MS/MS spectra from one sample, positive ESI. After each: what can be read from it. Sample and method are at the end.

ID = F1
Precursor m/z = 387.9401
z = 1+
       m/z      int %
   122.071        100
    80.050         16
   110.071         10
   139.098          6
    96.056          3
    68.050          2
Neutral formula C11H11Br2N5O ([M+H]+); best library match Oroidin - CASMI2016 Category 1 - Challenge 7, SMILES Brc1[nH]c(C(=O)NCC=Cc2c[nH]c(N)n2)cc1Br. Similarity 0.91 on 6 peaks. Eluted at 196 s.
Peak assignments: 68.050 C4H6N+; 80.050 C5H6N+; 96.056 C4H6N3+; 110.071 C5H8N3+ from *C=Cc1c[nH]c(N)n1; 122.071 C6H8N3+ from *CC=Cc1c[nH]c(N)n1; 139.098 C6H11N4+ from *NCC=Cc1c[nH]c(N)n1

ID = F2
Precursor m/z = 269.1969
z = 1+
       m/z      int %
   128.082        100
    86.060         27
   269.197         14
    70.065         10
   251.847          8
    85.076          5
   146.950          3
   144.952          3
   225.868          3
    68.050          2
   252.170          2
Best ion formula, uncertain: C13H25N4O2+. Confidence 0.56. Eluted at 197 s.
Peak assignments: 70.065 C4H8N+; 85.076 C4H9N2+; 86.060 C4H8NO+; 128.082 C5H10N3O+; 269.197 C13H25N4O2+ precursor

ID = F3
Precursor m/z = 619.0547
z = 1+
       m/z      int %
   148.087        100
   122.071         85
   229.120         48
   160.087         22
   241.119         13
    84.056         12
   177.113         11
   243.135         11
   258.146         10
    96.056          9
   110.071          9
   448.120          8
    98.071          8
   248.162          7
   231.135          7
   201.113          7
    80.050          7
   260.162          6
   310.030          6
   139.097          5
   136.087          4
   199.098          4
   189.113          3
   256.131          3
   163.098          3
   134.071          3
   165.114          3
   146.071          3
Likely formula C22H24Br2N10O2 ([M+H]+, ion C22H25Br2N10O2+). Confidence 0.98. Eluted at 201 s.
Chance of each structure for C22H24Br2N10O2 [M+H]+: 0.39 Sceptrin, N=c1[nH]cc(C2C(CNC(=O)c3cc(Br)c[nH]3)C(CNC(=O)c3cc(Br)c[nH]3)C2c2c[nH]c(=N)[nH]2)[nH]1; 0.28 Ageliferin, Nc1nc(C2c3[nH]c(N)nc3CC(CNC(=O)c3cc(Br)c[nH]3)C2CNC(=O)c2cc(Br)c[nH]2)c[nH]1; 0.09 Nc1ncc(C(CCNC(=O)c2cc(Br)c[nH]2)c2[nH]c(N)nc2C=CCNC(=O)c2cc(Br)c[nH]2)[nH]1; 0.24 other
Peak assignments: 80.050 C5H6N+; 84.056 C3H6N3+; 96.056 C4H6N3+; 98.071 C4H8N3+; 110.071 C5H8N3+; 122.071 C6H8N3+; 139.097 C6H11N4+; 148.087 C8H10N3+; 160.087 C9H10N3+; 201.113 C11H13N4+; 229.120 C11H13N6+; 231.135 C11H15N6+; 241.119 C12H13N6+; 243.135 C12H15N6+; 248.162 C11H18N7+; 258.146 C12H16N7+; 260.162 C12H18N7+; 310.030 C11H13BrN5O+; 448.120 C17H23BrN9O+

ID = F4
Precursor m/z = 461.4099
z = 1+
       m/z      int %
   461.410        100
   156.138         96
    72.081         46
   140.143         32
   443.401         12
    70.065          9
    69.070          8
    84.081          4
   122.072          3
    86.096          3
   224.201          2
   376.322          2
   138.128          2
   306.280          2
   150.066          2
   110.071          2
Likely formula C29H52N2O2 ([M+H]+, ion C29H53N2O2+). Confidence 0.71. Eluted at 202 s.
Peak assignments: 69.070 C5H9+; 70.065 C4H8N+; 72.081 C4H10N+; 140.143 C9H18N+; 156.138 C9H18NO+; 461.410 C29H53N2O2+ precursor

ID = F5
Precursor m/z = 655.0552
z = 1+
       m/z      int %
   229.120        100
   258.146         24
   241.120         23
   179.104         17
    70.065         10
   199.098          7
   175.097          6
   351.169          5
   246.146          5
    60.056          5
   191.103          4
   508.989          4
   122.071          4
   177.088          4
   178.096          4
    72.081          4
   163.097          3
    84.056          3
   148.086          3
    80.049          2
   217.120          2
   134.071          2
No confident match or formula. Eluted at 204 s.

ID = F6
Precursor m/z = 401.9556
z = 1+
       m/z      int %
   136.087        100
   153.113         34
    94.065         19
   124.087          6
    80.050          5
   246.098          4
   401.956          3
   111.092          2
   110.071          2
Likely formula C12H13Br2N5O ([M+H]+, ion C12H14Br2N5O+). Confidence 0.98. Eluted at 207 s.
Chance of each structure for C12H13Br2N5O [M+H]+: 0.34 Cn1c(C=CCNC(=O)c2cc(Br)c(Br)[nH]2)cnc1N; 0.03 Nc1nc(C=CCCNC(=O)c2cc(Br)c(Br)[nH]2)c[nH]1 (in silico); 0.03 CNc1ncc(C=CCNC(=O)c2cc(Br)c(Br)[nH]2)[nH]1; 0.60 other
Peak assignments: 80.050 C5H6N+; 94.065 C6H8N+; 124.087 C6H10N3+; 136.087 C7H10N3+; 153.113 C7H13N4+; 401.956 C12H14Br2N5O+ precursor

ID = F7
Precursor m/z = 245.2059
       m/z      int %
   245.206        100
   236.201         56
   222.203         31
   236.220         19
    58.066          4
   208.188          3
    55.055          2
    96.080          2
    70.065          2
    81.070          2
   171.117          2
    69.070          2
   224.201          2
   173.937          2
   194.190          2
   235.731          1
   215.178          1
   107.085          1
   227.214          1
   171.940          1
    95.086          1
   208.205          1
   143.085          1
Not annotated. Eluted at 215 s.

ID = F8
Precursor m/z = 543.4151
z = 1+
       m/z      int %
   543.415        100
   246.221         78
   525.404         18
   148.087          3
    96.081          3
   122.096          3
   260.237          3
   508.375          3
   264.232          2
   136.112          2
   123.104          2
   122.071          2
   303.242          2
Ion formula C33H55N2O4+; adduct and structure open. Confidence 0.99. Eluted at 216 s.
Peak assignments: 96.081 C6H10N+; 246.221 C17H28N+; 525.404 C33H53N2O3+ (loss of H2O); 543.415 C33H55N2O4+ precursor

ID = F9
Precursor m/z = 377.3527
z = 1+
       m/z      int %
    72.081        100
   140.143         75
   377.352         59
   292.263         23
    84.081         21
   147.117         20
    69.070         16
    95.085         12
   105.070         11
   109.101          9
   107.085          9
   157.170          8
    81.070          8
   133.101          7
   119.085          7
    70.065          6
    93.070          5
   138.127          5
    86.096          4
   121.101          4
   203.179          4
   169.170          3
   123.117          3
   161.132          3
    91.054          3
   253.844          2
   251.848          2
Likely formula C24H44N2O ([M+H]+, ion C24H45N2O+). Confidence 0.95. Eluted at 217 s.
Peak assignments: 69.070 C5H9+; 70.065 C4H8N+; 72.081 C4H10N+; 81.070 C6H9+; 84.081 C5H10N+; 86.096 C5H12N+; 93.070 C7H9+; 95.085 C7H11+; 105.070 C8H9+; 107.085 C8H11+; 109.101 C8H13+; 119.085 C9H11+; 133.101 C10H13+; 138.127 C9H16N+; 140.143 C9H18N+; 147.117 C11H15+; 157.170 C9H21N2+; 292.263 C19H34NO+ (loss of C5H11N); 377.352 C24H45N2O+ precursor

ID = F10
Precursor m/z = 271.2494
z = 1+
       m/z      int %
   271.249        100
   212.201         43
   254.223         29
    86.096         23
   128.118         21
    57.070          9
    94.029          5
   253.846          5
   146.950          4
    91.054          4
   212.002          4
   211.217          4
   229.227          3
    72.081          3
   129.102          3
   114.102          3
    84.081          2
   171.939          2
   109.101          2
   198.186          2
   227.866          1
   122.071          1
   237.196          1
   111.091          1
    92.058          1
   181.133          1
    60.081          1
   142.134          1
Likely formula C14H30N4O ([M+H]+, ion C14H31N4O+). Confidence 0.97. Eluted at 218 s.
Peak assignments: 57.070 C4H9+; 72.081 C4H10N+; 84.081 C5H10N+; 86.096 C5H12N+; 91.054 C7H7+; 94.029 C5H4NO+; 114.102 C5H12N3+; 128.118 C6H14N3+; 129.102 C6H13N2O+; 211.217 C13H27N2+ (loss of CH4N2O); 212.201 C13H26NO+ (loss of CH5N3); 229.227 C13H29N2O+ (loss of CH2N2); 254.223 C14H28N3O+ (loss of NH3); 271.249 C14H31N4O+ precursor

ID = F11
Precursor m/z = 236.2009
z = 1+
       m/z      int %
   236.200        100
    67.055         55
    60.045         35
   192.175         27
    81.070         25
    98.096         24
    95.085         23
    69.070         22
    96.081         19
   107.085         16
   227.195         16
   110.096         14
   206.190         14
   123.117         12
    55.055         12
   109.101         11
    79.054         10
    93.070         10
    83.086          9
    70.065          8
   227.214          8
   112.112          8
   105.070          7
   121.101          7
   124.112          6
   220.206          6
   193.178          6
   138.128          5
Ion formula C15H26NO+; adduct and structure open. Confidence 0.96. Eluted at 219 s.
Peak assignments: 55.055 C4H7+; 60.045 C2H6NO+; 67.055 C5H7+; 69.070 C5H9+; 70.065 C4H8N+; 79.054 C6H7+; 81.070 C6H9+; 83.086 C6H11+; 93.070 C7H9+; 95.085 C7H11+; 96.081 C6H10N+; 98.096 C6H12N+; 105.070 C8H9+; 107.085 C8H11+; 109.101 C8H13+; 110.096 C7H12N+; 112.112 C7H14N+; 121.101 C9H13+; 123.117 C9H15+; 124.112 C8H14N+; 138.128 C9H16N+ (loss of C6H10O); 192.175 C13H22N+ (loss of C2H4O); 206.190 C14H24N+ (loss of CH2O); 236.200 C15H26NO+ precursor

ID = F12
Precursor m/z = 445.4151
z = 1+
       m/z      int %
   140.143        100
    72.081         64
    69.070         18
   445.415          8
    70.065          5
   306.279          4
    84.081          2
Likely formula C29H52N2O ([M+H]+, ion C29H53N2O+). Confidence 0.94. Eluted at 223 s.
Chance of each structure for C29H52N2O [M+H]+: 0.54 CC(C)=CCNCCCCN(CC=C(C)C)CC1C(C)=CCC2C(C)(C)C(O)CCC12C; 0.46 other
Peak assignments: 69.070 C5H9+; 70.065 C4H8N+; 72.081 C4H10N+; 140.143 C9H18N+; 445.415 C29H53N2O+ precursor

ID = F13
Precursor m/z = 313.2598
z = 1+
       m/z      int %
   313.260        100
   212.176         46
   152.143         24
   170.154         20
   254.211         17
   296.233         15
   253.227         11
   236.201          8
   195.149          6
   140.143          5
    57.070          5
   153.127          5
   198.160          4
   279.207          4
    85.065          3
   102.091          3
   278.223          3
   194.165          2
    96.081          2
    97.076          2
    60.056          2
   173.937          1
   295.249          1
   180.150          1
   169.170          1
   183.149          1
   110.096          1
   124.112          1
Likely formula C16H32N4O2 ([M+H]+, ion C16H33N4O2+). Confidence 0.96. Eluted at 225 s.
Peak assignments: 57.070 C4H9+; 85.065 C5H9O+; 102.091 C5H12NO+; 140.143 C9H18N+; 152.143 C10H18N+; 153.127 C10H17O+; 170.154 C10H20NO+; 194.165 C11H20N3+; 195.149 C11H19N2O+; 198.160 C10H20N3O+; 212.176 C11H22N3O+; 236.201 C15H26NO+ (loss of CH7N3O); 253.227 C15H29N2O+ (loss of CH4N2O); 254.211 C15H28NO2+ (loss of CH5N3); 278.223 C16H28N3O+ (loss of H2O + NH3); 296.233 C16H30N3O2+ (loss of NH3); 313.260 C16H33N4O2+ precursor

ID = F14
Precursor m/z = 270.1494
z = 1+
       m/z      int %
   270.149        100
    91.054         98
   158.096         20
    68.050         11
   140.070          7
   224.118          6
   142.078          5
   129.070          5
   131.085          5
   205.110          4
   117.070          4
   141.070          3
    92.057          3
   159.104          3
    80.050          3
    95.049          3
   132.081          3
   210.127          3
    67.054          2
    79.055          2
Ion formula C17H20NO2+; adduct and structure open. Confidence 0.96. Eluted at 226 s.
Peak assignments: 68.050 C4H6N+; 91.054 C7H7+; 129.070 C10H9+; 131.085 C10H11+; 140.070 C7H10NO2+; 158.096 C11H12N+; 270.149 C17H20NO2+ precursor

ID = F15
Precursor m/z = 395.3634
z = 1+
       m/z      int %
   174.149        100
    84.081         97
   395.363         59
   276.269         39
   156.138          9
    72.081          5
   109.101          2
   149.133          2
Best ion formula, uncertain: C24H47N2O2+. Confidence 0.82. Eluted at 227 s.
Peak assignments: 72.081 C4H10N+; 84.081 C5H10N+; 156.138 C9H18NO+; 174.149 C9H20NO2+; 276.269 C19H34N+; 395.363 C24H47N2O2+ precursor

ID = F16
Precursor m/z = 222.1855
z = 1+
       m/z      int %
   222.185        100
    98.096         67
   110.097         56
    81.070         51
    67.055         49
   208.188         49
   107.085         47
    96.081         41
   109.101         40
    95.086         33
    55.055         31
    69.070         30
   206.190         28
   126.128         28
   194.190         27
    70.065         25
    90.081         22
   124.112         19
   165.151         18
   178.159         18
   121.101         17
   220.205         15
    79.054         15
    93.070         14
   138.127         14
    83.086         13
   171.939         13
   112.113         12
Ion formula C14H24NO+; adduct and structure open. Confidence 0.99. Eluted at 230 s.
Peak assignments: 55.055 C4H7+; 67.055 C5H7+; 69.070 C5H9+; 70.065 C4H8N+; 79.054 C6H7+; 81.070 C6H9+; 83.086 C6H11+; 93.070 C7H9+; 95.086 C7H11+; 96.081 C6H10N+; 98.096 C6H12N+; 107.085 C8H11+; 109.101 C8H13+; 110.097 C7H12N+; 112.113 C7H14N+; 121.101 C9H13+; 124.112 C8H14N+ (loss of C6H10O); 126.128 C8H16N+ (loss of C6H8O); 138.127 C9H16N+ (loss of C5H8O); 178.159 C12H20N+ (loss of C2H4O); 194.190 C13H24N+ (loss of CO); 222.185 C14H24NO+ precursor

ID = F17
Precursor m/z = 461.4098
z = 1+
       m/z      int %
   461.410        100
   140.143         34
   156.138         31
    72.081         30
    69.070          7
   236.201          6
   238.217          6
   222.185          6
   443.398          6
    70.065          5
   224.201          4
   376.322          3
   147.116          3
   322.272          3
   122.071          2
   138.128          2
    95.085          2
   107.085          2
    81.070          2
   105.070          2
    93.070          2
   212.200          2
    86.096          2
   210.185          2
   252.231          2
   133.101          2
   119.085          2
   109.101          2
Ion formula C29H53N2O2+; adduct and structure open. Confidence 0.99. Eluted at 230 s.
Peak assignments: 69.070 C5H9+; 70.065 C4H8N+; 72.081 C4H10N+; 81.070 C6H9+; 86.096 C5H12N+; 93.070 C7H9+; 95.085 C7H11+; 105.070 C8H9+; 107.085 C8H11+; 109.101 C8H13+; 119.085 C9H11+; 133.101 C10H13+; 138.128 C9H16N+; 140.143 C9H18N+; 147.116 C11H15+; 156.138 C9H18NO+; 210.185 C13H24NO+; 212.200 C13H26NO+; 222.185 C14H24NO+; 224.201 C14H26NO+; 236.201 C15H26NO+; 238.217 C15H28NO+; 252.231 C16H30NO+; 376.322 C24H42NO2+ (loss of C5H11N); 443.398 C29H51N2O+ (loss of H2O); 461.410 C29H53N2O2+ precursor

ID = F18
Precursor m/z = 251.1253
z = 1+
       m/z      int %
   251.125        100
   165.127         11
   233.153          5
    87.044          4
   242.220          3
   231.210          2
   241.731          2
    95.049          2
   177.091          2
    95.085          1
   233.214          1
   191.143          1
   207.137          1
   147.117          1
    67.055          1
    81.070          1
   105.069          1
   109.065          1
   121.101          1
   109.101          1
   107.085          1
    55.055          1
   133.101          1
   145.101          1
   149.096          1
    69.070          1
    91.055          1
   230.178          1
Ion formula C12H20NaO4+; adduct and structure open. Another ion of the same compound would help confirm this. Confidence 0.95. Eluted at 234 s.
Peak assignments: 55.055 C4H7+; 67.055 C5H7+; 69.070 C5H9+; 81.070 C6H9+; 87.044 C4H7O2+; 91.055 C7H7+; 95.049 C6H7O+; 95.085 C7H11+; 105.069 C8H9+; 107.085 C8H11+; 109.065 C7H9O+; 109.101 C8H13+; 121.101 C9H13+; 133.101 C10H13+; 145.101 C11H13+; 147.117 C11H15+; 149.096 C10H13O+; 165.127 C11H17O+ (loss of CH3NaO3); 177.091 C11H13O2+ (loss of CH7NaO2); 251.125 C12H20NaO4+ precursor

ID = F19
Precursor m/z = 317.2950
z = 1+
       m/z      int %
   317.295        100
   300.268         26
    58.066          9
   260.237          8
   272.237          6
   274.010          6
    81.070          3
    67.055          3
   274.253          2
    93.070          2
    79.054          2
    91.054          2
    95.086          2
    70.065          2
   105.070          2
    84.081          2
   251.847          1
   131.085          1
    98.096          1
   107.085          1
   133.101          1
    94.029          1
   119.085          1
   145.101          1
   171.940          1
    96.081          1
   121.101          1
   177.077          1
Likely formula C21H36N2 ([M+H]+, ion C21H37N2+). Confidence 0.84. Eluted at 235 s.
Peak assignments: 58.066 C3H8N+; 67.055 C5H7+; 70.065 C4H8N+; 79.054 C6H7+; 81.070 C6H9+; 84.081 C5H10N+; 91.054 C7H7+; 93.070 C7H9+; 95.086 C7H11+; 98.096 C6H12N+; 105.070 C8H9+; 107.085 C8H11+; 131.085 C10H11+; 133.101 C10H13+; 260.237 C18H30N+ (loss of C3H7N); 272.237 C19H30N+ (loss of C2H7N); 274.253 C19H32N+ (loss of C2H5N); 300.268 C21H34N+ (loss of NH3); 317.295 C21H37N2+ precursor

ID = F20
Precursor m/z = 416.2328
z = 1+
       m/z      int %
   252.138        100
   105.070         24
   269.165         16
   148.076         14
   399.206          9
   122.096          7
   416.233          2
Likely formula C26H29N3O2 ([M+H]+, ion C26H30N3O2+). Likely class: Benzene and substituted derivatives. Confidence 0.93. Eluted at 241 s.
Chance of each structure for C26H29N3O2 [M+H]+: 0.46 Molleurea A, O=C(NCCc1ccccc1)NCCc1ccccc1C(=O)NCCc1ccccc1; 0.03 NCCc1ccccc1C(=O)NCCc1ccccc1C(=O)NCCc1ccccc1 (in silico); 0.03 NCc1ccccc1CC(=O)NCCc1ccccc1C(=O)NCCc1ccccc1 (in silico); 0.48 other
Peak assignments: 105.070 C8H9+; 122.096 C8H12N+; 148.076 C9H10NO+; 252.138 C17H18NO+; 269.165 C17H21N2O+; 399.206 C26H27N2O2+ (loss of NH3); 416.233 C26H30N3O2+ precursor

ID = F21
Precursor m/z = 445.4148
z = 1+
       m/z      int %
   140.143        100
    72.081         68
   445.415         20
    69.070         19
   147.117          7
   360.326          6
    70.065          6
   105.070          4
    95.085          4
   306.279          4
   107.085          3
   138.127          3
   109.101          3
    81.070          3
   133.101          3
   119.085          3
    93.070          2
Likely formula C29H52N2O ([M+H]+, ion C29H53N2O+). Confidence 0.93. Eluted at 247 s.
Chance of each structure for C29H52N2O [M+H]+: 0.54 CC(C)=CCNCCCCN(CC=C(C)C)CC1C(C)=CCC2C(C)(C)C(O)CCC12C; 0.46 other
Peak assignments: 69.070 C5H9+; 70.065 C4H8N+; 72.081 C4H10N+; 105.070 C8H9+; 140.143 C9H18N+; 147.117 C11H15+; 360.326 C24H42NO+ (loss of C5H11N); 445.415 C29H53N2O+ precursor

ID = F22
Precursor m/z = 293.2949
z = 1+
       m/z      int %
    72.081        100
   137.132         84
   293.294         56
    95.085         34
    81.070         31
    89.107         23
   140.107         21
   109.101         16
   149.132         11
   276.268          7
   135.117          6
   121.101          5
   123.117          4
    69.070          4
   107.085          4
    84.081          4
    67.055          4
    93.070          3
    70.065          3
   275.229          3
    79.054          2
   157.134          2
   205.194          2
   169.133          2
Likely formula C19H36N2 ([M+H]+, ion C19H37N2+). Confidence 0.98. Eluted at 248 s.
Chance of each structure for C19H36N2 [M+H]+: 0.47 CC(C)=CCCC(C)=CCCC(C)=CCNCCCCN; 0.53 other
Peak assignments: 72.081 C4H10N+; 81.070 C6H9+; 89.107 C4H13N2+; 95.085 C7H11+; 109.101 C8H13+; 121.101 C9H13+; 123.117 C9H15+; 135.117 C10H15+; 137.132 C10H17+; 149.132 C11H17+; 276.268 C19H34N+ (loss of NH3); 293.294 C19H37N2+ precursor

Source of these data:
Source given for the study: environmental samples
Mass spectrometer: Q Exactive
Preparation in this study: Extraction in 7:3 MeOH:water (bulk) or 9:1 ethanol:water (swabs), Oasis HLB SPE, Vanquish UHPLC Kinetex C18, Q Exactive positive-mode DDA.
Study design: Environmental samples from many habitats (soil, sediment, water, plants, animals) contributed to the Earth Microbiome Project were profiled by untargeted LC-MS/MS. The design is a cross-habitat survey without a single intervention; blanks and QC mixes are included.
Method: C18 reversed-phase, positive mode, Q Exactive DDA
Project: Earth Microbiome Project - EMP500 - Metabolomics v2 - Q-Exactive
